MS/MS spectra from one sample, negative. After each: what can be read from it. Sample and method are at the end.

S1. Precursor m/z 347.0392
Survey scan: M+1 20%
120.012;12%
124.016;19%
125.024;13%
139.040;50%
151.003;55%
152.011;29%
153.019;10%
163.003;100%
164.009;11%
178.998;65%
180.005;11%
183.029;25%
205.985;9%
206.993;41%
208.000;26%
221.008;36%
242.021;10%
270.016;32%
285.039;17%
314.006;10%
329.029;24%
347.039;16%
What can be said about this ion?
The ion is C16H11O9-. (p = 1.00). RT = 2.8 min Collision energy 30.
Fragment ions: m/z 124.016 C6H4O3-• | m/z 125.024 C6H5O3- | m/z 152.011 C7H4O4-• | m/z 153.019 C7H5O4- | m/z 183.029 C8H7O5- | m/z 285.039 C15H9O6- loss of CH2O3 | m/z 329.029 C16H9O8- loss of H2O | m/z 347.039 C16H11O9- precursor

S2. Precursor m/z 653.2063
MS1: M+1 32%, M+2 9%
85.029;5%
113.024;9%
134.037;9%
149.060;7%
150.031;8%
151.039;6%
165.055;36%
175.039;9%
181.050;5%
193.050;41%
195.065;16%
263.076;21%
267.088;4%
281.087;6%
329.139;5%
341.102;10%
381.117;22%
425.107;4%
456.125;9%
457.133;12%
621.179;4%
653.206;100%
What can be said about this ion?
Ion formula probably C30H37O16-. (p = 0.89). RT = 2.8 min Collision energy 30.
Fragment ions: m/z 85.029 C4H5O2- | m/z 113.024 C5H5O3- | m/z 134.037 C8H6O2-• | m/z 149.060 C9H9O2- | m/z 150.031 C8H6O3-• | m/z 151.039 C8H7O3- | m/z 165.055 C9H9O3- | m/z 175.039 C10H7O3- | m/z 181.050 C9H9O4- | m/z 193.050 C10H9O4- | m/z 195.065 C10H11O4- | m/z 263.076 C10H15O8- | m/z 281.087 C10H17O9- | m/z 329.139 C19H21O5- | m/z 341.102 C19H17O6- | m/z 381.117 C18H21O9- | m/z 425.107 C19H21O11- | m/z 456.125 C20H24O12-• | m/z 457.133 C20H25O12- | m/z 621.179 C29H33O15- loss of CH4O | m/z 653.206 C30H37O16- precursor

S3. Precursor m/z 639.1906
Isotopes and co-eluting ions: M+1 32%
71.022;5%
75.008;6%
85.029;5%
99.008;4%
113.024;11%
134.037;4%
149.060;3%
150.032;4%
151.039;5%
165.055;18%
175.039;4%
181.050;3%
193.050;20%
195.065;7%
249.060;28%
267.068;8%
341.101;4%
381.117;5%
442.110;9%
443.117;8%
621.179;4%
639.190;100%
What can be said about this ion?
Likely formula C29H36O16 ([M-H]-, ion C29H35O16-). Class: Lignan glycosides. (p = 0.99). RT = 2.8 min Collision energy 30.
Ranked candidates for C29H36O16 [M-H]-: COc1cc(C(O)C(CO)Oc2ccc(C=CC(=O)OCC(O)COC3OC(C(=O)O)C(O)C(O)C3O)cc2OC)ccc1O: 0.43 | something else: 0.57
Fragment ions: m/z 75.008 C2H3O3- | m/z 85.029 C4H5O2- | m/z 99.008 C4H3O3- | m/z 113.024 C5H5O3- | m/z 134.037 C8H6O2-• | m/z 149.060 C9H9O2- | m/z 150.032 C8H6O3-• | m/z 151.039 C8H7O3- | m/z 165.055 C9H9O3- | m/z 175.039 C10H7O3- | m/z 181.050 C9H9O4- | m/z 193.050 C10H9O4- | m/z 195.065 C10H11O4- | m/z 249.060 C9H13O8- | m/z 341.101 C19H17O6- | m/z 381.117 C18H21O9- | m/z 442.110 C19H22O12-• | m/z 443.117 C19H23O12- | m/z 621.179 C29H33O15- loss of H2O | m/z 639.190 C29H35O16- precursor

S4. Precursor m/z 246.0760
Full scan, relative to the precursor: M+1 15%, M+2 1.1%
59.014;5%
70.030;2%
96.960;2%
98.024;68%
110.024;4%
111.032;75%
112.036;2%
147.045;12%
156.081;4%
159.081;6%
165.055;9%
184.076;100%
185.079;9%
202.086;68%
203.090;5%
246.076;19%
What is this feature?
The ion is C13H12NO4-. (p = 0.99). RT = 2.8 min Collision energy 30.
Fragment ions: m/z 59.014 C2H3O2- | m/z 98.024 C4H4NO2- | m/z 111.032 C5H5NO2-• | m/z 147.045 C9H7O2- loss of C4H5NO2 | m/z 156.081 C11H10N- loss of C2H2O4 | m/z 159.081 C11H11O- loss of C2HNO3 | m/z 165.055 C9H9O3- loss of C4H3NO | m/z 184.076 C12H10NO- loss of CH2O3 | m/z 202.086 C12H12NO2- loss of CO2 | m/z 246.076 C13H12NO4- precursor

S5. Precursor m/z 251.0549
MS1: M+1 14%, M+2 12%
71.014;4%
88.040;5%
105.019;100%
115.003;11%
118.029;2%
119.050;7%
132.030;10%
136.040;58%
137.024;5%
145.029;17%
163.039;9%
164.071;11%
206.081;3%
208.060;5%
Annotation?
Likely formula C12H12O6 ([M-H]-, ion C12H11O6-). (p = 1.00). RT = 2.9 min Collision energy 30.
Fragment ions: m/z 105.019 C3H5O4- | m/z 115.003 C4H3O4- | m/z 119.050 C8H7O- | m/z 137.024 C7H5O3- | m/z 145.029 C9H5O2- | m/z 163.039 C9H7O3- loss of C3H4O3

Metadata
Sample origin: Medicago sativa (alfalfa silage)
Mass spectrometer: Thermo Orbitrap Exploris 120
Study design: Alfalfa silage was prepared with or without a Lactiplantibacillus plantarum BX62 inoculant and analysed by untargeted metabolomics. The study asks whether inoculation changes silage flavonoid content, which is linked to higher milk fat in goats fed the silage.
Treatment: no inoculation (water spray control)
Material: alfalfa silage
Method: negative mode
Run details: factor: No inoculation; chromatography: Reversed phase; Phenomenex Kinetex HILIC (50 x 2.1 mm, 2.6 μm)
Data set: Silage-derived flavonoids reprogram rumen microbiota to improve milk fat synthesis via rumen-mammary gland axis
Repository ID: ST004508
